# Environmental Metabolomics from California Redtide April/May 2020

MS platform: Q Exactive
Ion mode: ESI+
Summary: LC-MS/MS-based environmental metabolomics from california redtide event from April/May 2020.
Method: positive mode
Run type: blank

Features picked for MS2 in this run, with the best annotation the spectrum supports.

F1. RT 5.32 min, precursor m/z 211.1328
107.086 (79%) "C8H11+ (C4H8O3 lost)"
109.065 (63%) "C7H9O+ (C5H10O2 lost)"
109.101 (45%) "C8H13+ (C4H6O3 lost)"
119.086 (28%) "C9H11+ (C3H8O3 lost)"
123.081 (62%)
135.081 (82%) "C9H11O+ (C3H8O2 lost)"
137.096 (63%)
147.117 (38%) "C11H15+ (CH2O2 + H2O lost)"
151.112 (48%) "C10H15O+ (C2H4O2 lost)"
153.091 (37%) "C9H13O2+ (C3H6O lost)"
165.091 (100%) "C10H13O2+ (C2H6O lost)"
175.112 (61%) "C12H15O+ (2 H2O lost)"
193.122 (58%) "C12H17O2+ (H2O lost)"
211.131 (44%) "C12H19O3+ (precursor)"
Annotation: The ion is C12H19O3+.

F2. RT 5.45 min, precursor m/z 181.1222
83.050 (7%) "C5H7O+ (C6H10O lost)"
93.070 (4%) "C7H9+ (C4H8O2 lost)"
95.086 (5%) "C7H11+ (C4H6O2 lost)"
97.065 (3%)
107.086 (4%)
121.101 (18%)
123.045 (3%)
123.081 (100%)
123.116 (3%)
135.117 (3%)
139.075 (4%) "C8H11O2+ (C3H6 lost)"
139.112 (15%) "C9H15O+ (C2H2O lost)"
163.112 (4%) "C11H15O+ (H2O lost)"
181.122 (7%) "C11H17O2+ (precursor)"
Annotation: The ion is C11H17O2+.

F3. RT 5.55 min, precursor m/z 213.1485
83.086 (81%) "C6H11+ (C6H10O3 lost)"
95.086 (57%) "C7H11+ (C5H10O3 lost)"
97.065 (100%) "C6H9O+ (C6H12O2 lost)"
107.086 (68%) "C8H11+ (C4H10O3 lost)"
109.101 (59%) "C8H13+ (C4H8O3 lost)"
111.081 (62%) "C7H11O+ (C5H10O2 lost)"
115.076 (86%) "C6H11O2+ (C6H10O lost)"
121.101 (47%)
137.096 (79%)
149.096 (40%) "C10H13O+ (C2H8O2 lost)"
149.133 (43%) "C11H17+ (CH2O2 + H2O lost)"
155.107 (58%) "C9H15O2+ (C3H6O lost)"
195.138 (46%) "C12H19O2+ (H2O lost)"
213.146 (49%)
Annotation: C12H21O3+; most likely C12H20O3 as [M+H]+. No structure assigned.

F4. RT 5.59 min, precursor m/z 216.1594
93.070 (3%)
95.086 (6%) "C7H11+ (C4H11NO3 lost)"
97.065 (6%) "C6H9O+ (C5H13NO2 lost)"
107.086 (6%) "C8H11+ (C3H11NO3 lost)"
121.101 (31%)
123.081 (18%)
135.117 (16%) "C10H15+ (CH7NO3 lost)"
139.112 (9%) "C9H15O+ (C2H7NO2 lost)"
141.091 (18%) "C8H13O2+ (C3H9NO lost)"
145.101 (3%)
153.127 (18%) "C10H17O+ (CH5NO2 lost)"
163.112 (31%) "C11H15O+ (2 H2O + NH3 lost)"
181.122 (100%) "C11H17O2+ (H2O + NH3 lost)"
199.133 (22%) "C11H19O3+ (NH3 lost)"
Annotation: C11H22NO3+; most likely C11H18O3 as [M+NH4]+. No structure assigned.
Ranked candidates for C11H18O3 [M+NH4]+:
5-(6-oxoheptyl)oxolan-2-one, CC(=O)CCCCCC1CCC(=O)O1: 0.30
undecane-2,5,10-trione, CC(=O)CCCCC(=O)CCC(C)=O: 0.12
CC(=O)CCCCC1OC(=O)CC1C (in silico): 0.04
something else: 0.54

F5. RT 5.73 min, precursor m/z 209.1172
84.960 (30%)
93.070 (35%) "C7H9+ (C5H8O3 lost)"
107.086 (27%) "C8H11+ (C4H6O3 lost)"
109.065 (43%) "C7H9O+ (C5H8O2 lost)"
111.044 (31%) "C6H7O2+ (C6H10O lost)"
121.101 (36%)
123.081 (100%)
126.068 (83%)
139.112 (82%) "C9H15O+ (C3H2O2 lost)"
149.096 (48%) "C10H13O+ (C2H4O2 lost)"
151.075 (56%) "C9H11O2+ (C3H6O lost)"
167.107 (49%) "C10H15O2+ (C2H2O lost)"
191.107 (34%) "C12H15O2+ (H2O lost)"
209.117 (39%) "C12H17O3+ (precursor)"
Annotation: The ion is C12H17O3+.

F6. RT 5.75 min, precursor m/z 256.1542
109.065 (12%) "C7H9O+ (C6H13NO3 lost)"
111.044 (100%) "C6H7O2+ (C7H15NO2 lost)"
111.081 (46%) "C7H11O+ (C6H11NO3 lost)"
113.060 (8%) "C6H9O2+ (C7H13NO2 lost)"
121.101 (16%)
123.081 (6%)
138.100 (3%)
143.081 (5%)
175.112 (5%) "C12H15O+ (CH7NO3 lost)"
193.122 (31%) "C12H17O2+ (CH5NO2 lost)"
203.107 (4%)
211.145 (6%)
221.117 (18%) "C13H17O3+ (H2O + NH3 lost)"
239.128 (53%) "C13H19O4+ (NH3 lost)"
Annotation: C13H22NO4+; most likely C13H18O4 as [M+NH4]+. No structure assigned.

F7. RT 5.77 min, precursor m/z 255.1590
95.086 (80%) "C7H11+ (C7H12O4 lost)"
97.065 (85%) "C6H9O+ (C8H14O3 lost)"
99.044 (27%) "C5H7O2+ (C9H16O2 lost)"
101.060 (33%) "C5H9O2+ (C9H14O2 lost)"
107.086 (22%) "C8H11+ (C6H12O4 lost)"
109.101 (32%) "C8H13+ (C6H10O4 lost)"
121.101 (30%)
123.081 (100%)
137.096 (97%)
139.075 (27%) "C8H11O2+ (C6H12O2 lost)"
159.117 (39%) "C12H15+ (C2H8O4 lost)"
177.127 (26%) "C12H17O+ (C2H6O3 lost)"
179.107 (46%) "C11H15O2+ (C3H8O2 lost)"
197.117 (31%) "C11H17O3+ (C3H6O lost)"
Annotation: The ion is C14H23O4+.

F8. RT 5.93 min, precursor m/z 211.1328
93.070 (18%) "C7H9+ (C5H10O3 lost)"
107.086 (23%) "C8H11+ (C4H8O3 lost)"
109.101 (41%) "C8H13+ (C4H6O3 lost)"
111.081 (12%) "C7H11O+ (C5H8O2 lost)"
123.081 (9%)
123.117 (8%) "C9H15+ (C3H4O3 lost)"
125.096 (50%) "C8H13O+ (C4H6O2 lost)"
133.101 (17%) "C10H13+ (C2H6O3 lost)"
135.080 (8%) "C9H11O+ (C3H8O2 lost)"
151.112 (100%) "C10H15O+ (C2H4O2 lost)"
153.091 (12%) "C9H13O2+ (C3H6O lost)"
175.112 (13%) "C12H15O+ (2 H2O lost)"
193.122 (41%) "C12H17O2+ (H2O lost)"
211.132 (8%) "C12H19O3+ (precursor)"
Annotation: C12H19O3+; most likely C12H18O3 as [M+H]+. No structure assigned.

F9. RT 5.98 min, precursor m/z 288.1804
93.070 (29%) "C7H9+ (C7H17NO5 lost)"
97.065 (15%) "C6H9O+ (C8H17NO4 lost)"
111.044 (22%) "C6H7O2+ (C8H19NO3 lost)"
111.081 (100%) "C7H11O+ (C7H15NO4 lost)"
123.081 (36%)
137.096 (31%)
139.075 (14%) "C8H11O2+ (C6H15NO3 lost)"
141.091 (35%) "C8H13O2+ (C6H13NO3 lost)"
153.091 (39%) "C9H13O2+ (C5H13NO3 lost)"
171.102 (58%) "C9H15O3+ (C5H11NO2 lost)"
193.122 (13%) "C12H17O2+ (C2H9NO3 lost)"
213.112 (16%) "C11H17O4+ (C3H9NO lost)"
235.133 (16%) "C14H19O3+ (2 H2O + NH3 lost)"
253.143 (33%) "C14H21O4+ (H2O + NH3 lost)"
Annotation: The ion is C14H26NO5+.

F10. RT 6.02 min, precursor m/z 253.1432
107.086 (44%) "C8H11+ (C6H10O4 lost)"
111.081 (63%) "C7H11O+ (C7H10O3 lost)"
113.060 (28%) "C6H9O2+ (C8H12O2 lost)"
123.081 (100%)
135.080 (36%) "C9H11O+ (C5H10O3 lost)"
137.060 (43%) "C8H9O2+ (C6H12O2 lost)"
151.112 (24%) "C10H15O+ (C4H6O3 lost)"
153.091 (86%) "C9H13O2+ (C5H8O2 lost)"
175.112 (42%) "C12H15O+ (C2H6O3 lost)"
177.091 (20%) "C11H13O2+ (C3H8O2 lost)"
193.122 (37%) "C12H17O2+ (C2H4O2 lost)"
195.101 (79%) "C11H15O3+ (C3H6O lost)"
235.133 (25%)
253.142 (39%) "C14H21O4+ (precursor)"
Annotation: The ion is C14H21O4+.

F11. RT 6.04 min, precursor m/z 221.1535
90.977 (24%)
105.070 (4%)
107.086 (5%) "C8H11+ (C6H10O2 lost)"
109.065 (7%) "C7H9O+ (C7H12O lost)"
119.086 (3%)
121.101 (12%)
123.081 (11%)
145.101 (12%) "C11H13+ (C3H8O2 lost)"
161.096 (4%) "C11H13O+ (C3H8O lost)"
161.132 (4%)
163.112 (100%) "C11H15O+ (C3H6O lost)"
175.111 (3%)
203.143 (11%) "C14H19O+ (H2O lost)"
221.152 (5%) "C14H21O2+ (precursor)"
Annotation: The ion is C14H21O2+.

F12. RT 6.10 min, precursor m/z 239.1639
97.065 (19%) "C6H9O+ (C8H14O2 lost)"
111.044 (24%) "C6H7O2+ (C8H16O lost)"
113.060 (23%) "C6H9O2+ (C8H14O lost)"
115.076 (13%) "C6H11O2+ (C8H12O lost)"
121.101 (35%)
123.081 (97%)
137.096 (12%)
163.112 (100%) "C11H15O+ (C3H8O2 lost)"
179.107 (19%) "C11H15O2+ (C3H8O lost)"
181.086 (17%) "C10H13O3+ (C4H10 lost)"
181.122 (13%) "C11H17O2+ (C3H6O lost)"
203.143 (16%) "C14H19O+ (2 H2O lost)"
221.117 (35%)
239.163 (14%) "C14H23O3+ (precursor)"
Annotation: The ion is C14H23O3+.

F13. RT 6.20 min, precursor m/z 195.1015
93.070 (22%) "C7H9+ (C4H6O3 lost)"
95.050 (16%) "C6H7O+ (C5H8O2 lost)"
107.086 (30%) "C8H11+ (C3H4O3 lost)"
109.065 (14%) "C7H9O+ (C4H6O2 lost)"
111.081 (28%) "C7H11O+ (C4H4O2 lost)"
121.101 (34%)
135.080 (28%) "C9H11O+ (C2H4O2 lost)"
135.117 (23%)
137.060 (84%) "C8H9O2+ (C3H6O lost)"
137.096 (40%)
149.096 (38%) "C10H13O+ (CH2O2 lost)"
153.091 (100%) "C9H13O2+ (C2H2O lost)"
177.091 (19%) "C11H13O2+ (H2O lost)"
195.102 (48%) "C11H15O3+ (precursor)"
Annotation: The ion is C11H15O3+.

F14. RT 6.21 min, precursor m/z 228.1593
85.065 (13%) "C5H9O+ (C7H13NO2 lost)"
107.086 (10%) "C8H11+ (C4H11NO3 lost)"
109.065 (32%) "C7H9O+ (C5H13NO2 lost)"
109.101 (11%) "C8H13+ (C4H9NO3 lost)"
113.060 (100%) "C6H9O2+ (C6H13NO lost)"
123.081 (11%)
123.117 (14%) "C9H15+ (C3H7NO3 lost)"
135.080 (65%) "C9H11O+ (C3H11NO2 lost)"
147.117 (33%) "C11H15+ (CH7NO3 lost)"
151.112 (61%) "C10H15O+ (C2H7NO2 lost)"
165.127 (15%) "C11H17O+ (CH5NO2 lost)"
175.112 (24%) "C12H15O+ (2 H2O + NH3 lost)"
193.122 (71%) "C12H17O2+ (H2O + NH3 lost)"
211.133 (47%) "C12H19O3+ (NH3 lost)"
Annotation: C12H22NO3+; most likely C12H18O3 as [M+NH4]+. No structure assigned.

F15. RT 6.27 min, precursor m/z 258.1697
85.065 (2%)
111.081 (57%) "C7H11O+ (C6H13NO3 lost)"
113.060 (100%) "C6H9O2+ (C7H15NO2 lost)"
121.101 (5%)
177.127 (11%) "C12H17O+ (CH7NO3 lost)"
183.101 (3%)
195.138 (12%) "C12H19O2+ (CH5NO2 lost)"
205.122 (10%) "C13H17O2+ (2 H2O + NH3 lost)"
223.133 (45%) "C13H19O3+ (H2O + NH3 lost)"
241.143 (40%) "C13H21O4+ (NH3 lost)"
258.170 (6%) "C13H24NO4+ (precursor)"
Annotation: C13H24NO4+; most likely C13H20O4 as [M+NH4]+. No structure assigned. Likely class: Lactones.

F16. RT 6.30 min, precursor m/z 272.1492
93.070 (22%) "C7H9+ (C6H13NO5 lost)"
109.065 (30%) "C7H9O+ (C6H13NO4 lost)"
111.081 (12%) "C7H11O+ (C6H11NO4 lost)"
123.081 (36%)
135.081 (48%) "C9H11O+ (C4H11NO4 lost)"
151.075 (55%) "C9H11O2+ (C4H11NO3 lost)"
167.107 (15%) "C10H15O2+ (C3H7NO3 lost)"
179.070 (31%) "C10H11O3+ (C3H11NO2 lost)"
179.106 (13%) "C11H15O2+ (C2H7NO3 lost)"
197.081 (100%) "C10H13O4+ (C3H9NO lost)"
209.117 (41%) "C12H17O3+ (CH5NO2 lost)"
219.102 (13%) "C13H15O3+ (2 H2O + NH3 lost)"
219.137 (10%)
255.123 (30%) "C13H19O5+ (NH3 lost)"
Annotation: C13H22NO5+; most likely C13H18O5 as [M+NH4]+. No structure assigned.

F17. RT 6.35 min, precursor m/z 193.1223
85.065 (26%) "C5H9O+ (C7H8O lost)"
105.070 (7%) "C8H9+ (C4H8O2 lost)"
107.086 (20%) "C8H11+ (C4H6O2 lost)"
109.065 (33%) "C7H9O+ (C5H8O lost)"
109.102 (8%) "C8H13+ (C4H4O2 lost)"
119.086 (13%) "C9H11+ (C3H6O2 lost)"
123.117 (8%) "C9H15+ (C3H2O2 lost)"
133.101 (14%) "C10H13+ (C2H4O2 lost)"
135.080 (100%) "C9H11O+ (C3H6O lost)"
135.117 (11%) "C10H15+ (C2H2O2 lost)"
147.117 (16%) "C11H15+ (CH2O2 lost)"
151.112 (30%) "C10H15O+ (C2H2O lost)"
175.112 (24%) "C12H15O+ (H2O lost)"
193.122 (27%) "C12H17O2+ (precursor)"
Annotation: The ion is C12H17O2+.

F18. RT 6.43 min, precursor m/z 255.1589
95.086 (23%) "C7H11+ (C7H12O4 lost)"
97.065 (36%) "C6H9O+ (C8H14O3 lost)"
99.044 (24%) "C5H7O2+ (C9H16O2 lost)"
109.065 (21%) "C7H9O+ (C7H14O3 lost)"
109.101 (26%) "C8H13+ (C6H10O4 lost)"
121.101 (27%)
123.081 (89%)
135.117 (20%) "C10H15+ (C4H8O4 lost)"
137.096 (70%)
139.075 (37%) "C8H11O2+ (C6H12O2 lost)"
159.117 (27%) "C12H15+ (C2H8O4 lost)"
177.127 (19%) "C12H17O+ (C2H6O3 lost)"
179.107 (100%) "C11H15O2+ (C3H8O2 lost)"
255.159 (27%) "C14H23O4+ (precursor)"
Annotation: C14H23O4+; most likely C14H22O4 as [M+H]+. No structure assigned.

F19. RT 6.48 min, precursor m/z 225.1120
111.044 (7%) "C6H7O2+ (C6H10O2 lost)"
113.060 (6%) "C6H9O2+ (C6H8O2 lost)"
119.086 (6%) "C9H11+ (C3H6O4 lost)"
121.101 (8%)
123.081 (9%)
123.117 (6%) "C9H15+ (C3H2O4 lost)"
137.096 (10%)
149.096 (15%) "C10H13O+ (C2H4O3 lost)"
165.091 (15%) "C10H13O2+ (C2H4O2 lost)"
165.127 (7%)
179.107 (8%) "C11H15O2+ (CH2O2 lost)"
189.127 (6%)
207.138 (8%)
225.112 (100%) "C12H17O4+ (precursor)"
Annotation: The ion is C12H17O4+.

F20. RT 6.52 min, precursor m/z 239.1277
121.101 (16%)
123.044 (15%) "C7H7O2+ (C6H12O2 lost)"
123.081 (68%)
125.060 (11%) "C7H9O2+ (C6H10O2 lost)"
133.101 (13%) "C10H13+ (C3H6O4 lost)"
137.096 (11%)
161.096 (35%) "C11H13O+ (C2H6O3 lost)"
163.075 (30%) "C10H11O2+ (C3H8O2 lost)"
163.111 (10%) "C11H15O+ (C2H4O3 lost)"
179.107 (100%) "C11H15O2+ (C2H4O2 lost)"
181.086 (20%) "C10H13O3+ (C3H6O lost)"
203.107 (10%) "C13H15O2+ (2 H2O lost)"
221.117 (10%) "C13H17O3+ (H2O lost)"
221.153 (10%)
Annotation: The ion is C13H19O4+.

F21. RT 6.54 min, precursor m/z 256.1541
109.065 (2%)
109.101 (4%)
111.044 (3%)
133.101 (4%) "C10H13+ (C3H9NO4 lost)"
137.096 (5%)
138.099 (3%)
161.096 (19%) "C11H13O+ (C2H9NO3 lost)"
163.075 (15%) "C10H11O2+ (C3H11NO2 lost)"
179.107 (100%) "C11H15O2+ (C2H7NO2 lost)"
181.086 (26%) "C10H13O3+ (C3H9NO lost)"
203.107 (9%) "C13H15O2+ (2 H2O + NH3 lost)"
221.117 (23%) "C13H17O3+ (H2O + NH3 lost)"
232.928 (2%)
239.128 (18%) "C13H19O4+ (NH3 lost)"
Annotation: C13H22NO4+; most likely C13H18O4 as [M+NH4]+. No structure assigned.

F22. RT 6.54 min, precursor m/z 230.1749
83.086 (9%) "C6H11+ (C6H13NO3 lost)"
107.086 (9%) "C8H11+ (C4H13NO3 lost)"
109.101 (8%) "C8H13+ (C4H11NO3 lost)"
111.081 (9%) "C7H11O+ (C5H13NO2 lost)"
121.101 (27%)
137.096 (32%)
149.132 (41%) "C11H17+ (CH7NO3 lost)"
166.159 (27%) "C11H20N+ (CH2O2 + H2O lost)"
167.143 (11%) "C11H19O+ (CH5NO2 lost)"
177.127 (36%) "C12H17O+ (2 H2O + NH3 lost)"
194.154 (11%) "C12H20NO+ (2 H2O lost)"
195.138 (81%) "C12H19O2+ (H2O + NH3 lost)"
212.164 (100%) "C12H22NO2+ (H2O lost)"
213.148 (11%) "C12H21O3+ (NH3 lost)"
Annotation: C12H24NO3+; most likely C12H23NO3 as [M+H]+. No structure assigned.
Ranked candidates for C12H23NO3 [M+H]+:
12-amino-12-oxododecanoic acid, NC(=O)CCCCCCCCCCC(=O)O (in silico): 0.21
something else: 0.79

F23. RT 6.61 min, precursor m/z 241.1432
109.101 (15%) "C8H13+ (C5H8O4 lost)"
119.086 (4%) "C9H11+ (C4H10O4 lost)"
121.101 (40%)
123.081 (100%)
137.096 (10%)
139.112 (6%) "C9H15O+ (C4H6O3 lost)"
159.117 (4%) "C12H15+ (CH6O4 lost)"
163.112 (8%) "C11H15O+ (C2H6O3 lost)"
181.122 (6%) "C11H17O2+ (C2H4O2 lost)"
183.102 (16%) "C10H15O3+ (C3H6O lost)"
195.138 (5%) "C12H19O2+ (CH2O2 lost)"
205.122 (5%) "C13H17O2+ (2 H2O lost)"
223.133 (5%) "C13H19O3+ (H2O lost)"
241.143 (7%) "C13H21O4+ (precursor)"
Annotation: The ion is C13H21O4+.

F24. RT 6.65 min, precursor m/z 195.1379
85.065 (9%) "C5H9O+ (C7H10O lost)"
93.070 (12%) "C7H9+ (C5H10O2 lost)"
107.086 (13%) "C8H11+ (C4H8O2 lost)"
109.101 (11%) "C8H13+ (C4H6O2 lost)"
111.081 (13%) "C7H11O+ (C5H8O lost)"
119.086 (17%) "C9H11+ (C3H8O2 lost)"
121.101 (69%)
135.117 (13%) "C10H15+ (C2H4O2 lost)"
137.096 (100%)
149.132 (21%) "C11H17+ (CH2O2 lost)"
153.091 (8%) "C9H13O2+ (C3H6 lost)"
159.117 (7%) "C12H15+ (2 H2O lost)"
177.127 (28%) "C12H17O+ (H2O lost)"
195.138 (34%) "C12H19O2+ (precursor)"
Annotation: The ion is C12H19O2+.

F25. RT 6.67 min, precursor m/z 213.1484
83.086 (9%) "C6H11+ (C6H10O3 lost)"
93.070 (9%) "C7H9+ (C5H12O3 lost)"
107.086 (14%) "C8H11+ (C4H10O3 lost)"
109.101 (34%) "C8H13+ (C4H8O3 lost)"
111.081 (18%) "C7H11O+ (C5H10O2 lost)"
119.086 (19%) "C9H11+ (C3H10O3 lost)"
121.101 (62%)
135.117 (15%) "C10H15+ (C2H6O3 lost)"
137.096 (100%)
149.132 (45%) "C11H17+ (CH2O2 + H2O lost)"
153.127 (8%) "C10H17O+ (C2H4O2 lost)"
159.117 (10%) "C12H15+ (3 H2O lost)"
177.127 (48%) "C12H17O+ (2 H2O lost)"
195.138 (56%) "C12H19O2+ (H2O lost)"
Annotation: C12H21O3+; most likely C12H20O3 as [M+H]+. No structure assigned.

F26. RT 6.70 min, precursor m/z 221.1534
90.977 (5%)
93.070 (6%) "C7H9+ (C7H12O2 lost)"
95.086 (3%)
109.065 (4%)
121.101 (19%)
123.081 (100%)
139.075 (2%)
145.101 (3%)
161.132 (2%)
163.112 (11%) "C11H15O+ (C3H6O lost)"
185.132 (3%)
203.143 (3%)
Annotation: The ion is C14H21O2+.

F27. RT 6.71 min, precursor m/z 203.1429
83.050 (5%) "C5H7O+ (C9H12 lost)"
97.065 (12%) "C6H9O+ (C8H10 lost)"
105.018 (11%)
119.086 (9%) "C9H11+ (C5H8O lost)"
129.018 (11%)
133.050 (19%)
145.101 (22%) "C11H13+ (C3H6O lost)"
157.050 (20%)
157.101 (12%) "C12H13+ (C2H6O lost)"
159.117 (11%) "C12H15+ (C2H4O lost)"
161.132 (27%) "C12H17+ (C2H2O lost)"
170.109 (52%) "C13H14+•"
185.132 (100%) "C14H17+ (H2O lost)"
203.143 (93%) "C14H19O+ (precursor)"
Annotation: The ion is C14H19O+.

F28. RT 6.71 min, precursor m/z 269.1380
97.065 (59%) "C6H9O+ (C8H12O4 lost)"
107.086 (18%) "C8H11+ (C6H10O5 lost)"
109.065 (19%) "C7H9O+ (C7H12O4 lost)"
109.102 (20%) "C8H13+ (C6H8O5 lost)"
121.101 (21%)
123.081 (100%)
125.060 (28%) "C7H9O2+ (C7H12O3 lost)"
127.075 (54%) "C7H11O2+ (C7H10O3 lost)"
139.075 (24%) "C8H11O2+ (C6H10O3 lost)"
151.075 (50%) "C9H11O2+ (C5H10O3 lost)"
167.070 (25%) "C9H11O3+ (C5H10O2 lost)"
185.081 (54%) "C9H13O4+ (C5H8O lost)"
226.146 (62%)
269.138 (85%) "C14H21O5+ (precursor)"
Annotation: The ion is C14H21O5+.

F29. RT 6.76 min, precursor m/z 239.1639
101.060 (11%) "C5H9O2+ (C9H14O lost)"
121.101 (24%)
123.080 (100%)
139.112 (6%) "C9H15O+ (C5H8O2 lost)"
145.101 (3%)
161.133 (2%)
163.112 (10%) "C11H15O+ (C3H8O2 lost)"
181.122 (7%) "C11H17O2+ (C3H6O lost)"
185.132 (2%)
203.143 (3%)
221.153 (2%)
Annotation: The ion is C14H23O3+.

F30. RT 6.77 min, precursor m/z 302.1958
99.081 (24%) "C6H11O+"
109.065 (61%) "C7H9O+ (C8H19NO4 lost)"
121.101 (26%)
123.081 (96%)
137.096 (24%)
165.091 (75%) "C10H13O2+ (C5H15NO3 lost)"
169.086 (100%) "C9H13O3+ (C6H15NO2 lost)"
191.107 (89%) "C12H15O2+ (C3H13NO3 lost)"
209.117 (32%) "C12H17O3+ (C3H11NO2 lost)"
225.112 (31%) "C12H17O4+ (C3H11NO lost)"
235.096 (26%)
253.107 (32%)
271.117 (34%)
285.133 (37%)
Annotation: C15H28NO5+; most likely C15H24O5 as [M+NH4]+. No structure assigned.

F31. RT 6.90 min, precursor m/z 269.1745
97.065 (27%) "C6H9O+ (C9H16O3 lost)"
99.081 (100%) "C6H11O+ (C9H14O3 lost)"
107.086 (30%) "C8H11+ (C7H14O4 lost)"
109.065 (26%) "C7H9O+ (C8H16O3 lost)"
109.101 (30%) "C8H13+ (C7H12O4 lost)"
111.081 (72%) "C7H11O+ (C8H14O3 lost)"
113.060 (83%) "C6H9O2+ (C9H16O2 lost)"
123.081 (71%)
125.096 (29%) "C8H13O+ (C7H12O3 lost)"
153.091 (34%) "C9H13O2+ (C6H12O2 lost)"
167.107 (70%) "C10H15O2+ (C5H10O2 lost)"
191.143 (27%) "C13H19O+ (C2H6O3 lost)"
209.154 (23%) "C13H21O2+ (C2H4O2 lost)"
211.133 (53%) "C12H19O3+ (C3H6O lost)"
Annotation: The ion is C15H25O4+.

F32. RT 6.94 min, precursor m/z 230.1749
107.086 (4%) "C8H11+ (C4H13NO3 lost)"
109.101 (6%) "C8H13+ (C4H11NO3 lost)"
111.081 (4%) "C7H11O+ (C5H13NO2 lost)"
119.086 (6%) "C9H11+ (C3H13NO3 lost)"
121.101 (25%)
135.117 (5%) "C10H15+ (C2H9NO3 lost)"
137.096 (25%)
149.133 (19%) "C11H17+ (CH7NO3 lost)"
153.127 (3%)
159.117 (5%) "C12H15+ (H9NO3 lost)"
167.143 (19%) "C11H19O+ (CH5NO2 lost)"
177.127 (36%) "C12H17O+ (2 H2O + NH3 lost)"
195.138 (100%) "C12H19O2+ (H2O + NH3 lost)"
213.148 (25%) "C12H21O3+ (NH3 lost)"
Annotation: C12H24NO3+; most likely C12H20O3 as [M+NH4]+. No structure assigned.

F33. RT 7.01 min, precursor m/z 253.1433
107.086 (28%) "C8H11+ (C6H10O4 lost)"
109.101 (26%) "C8H13+ (C6H8O4 lost)"
111.081 (26%) "C7H11O+ (C7H10O3 lost)"
123.081 (100%)
135.080 (32%) "C9H11O+ (C5H10O3 lost)"
137.060 (26%) "C8H9O2+ (C6H12O2 lost)"
137.096 (31%)
151.112 (25%) "C10H15O+ (C4H6O3 lost)"
175.112 (44%) "C12H15O+ (C2H6O3 lost)"
177.091 (32%) "C11H13O2+ (C3H8O2 lost)"
193.122 (31%) "C12H17O2+ (C2H4O2 lost)"
195.102 (42%) "C11H15O3+ (C3H6O lost)"
235.132 (32%)
253.143 (45%) "C14H21O4+ (precursor)"
Annotation: The ion is C14H21O4+.
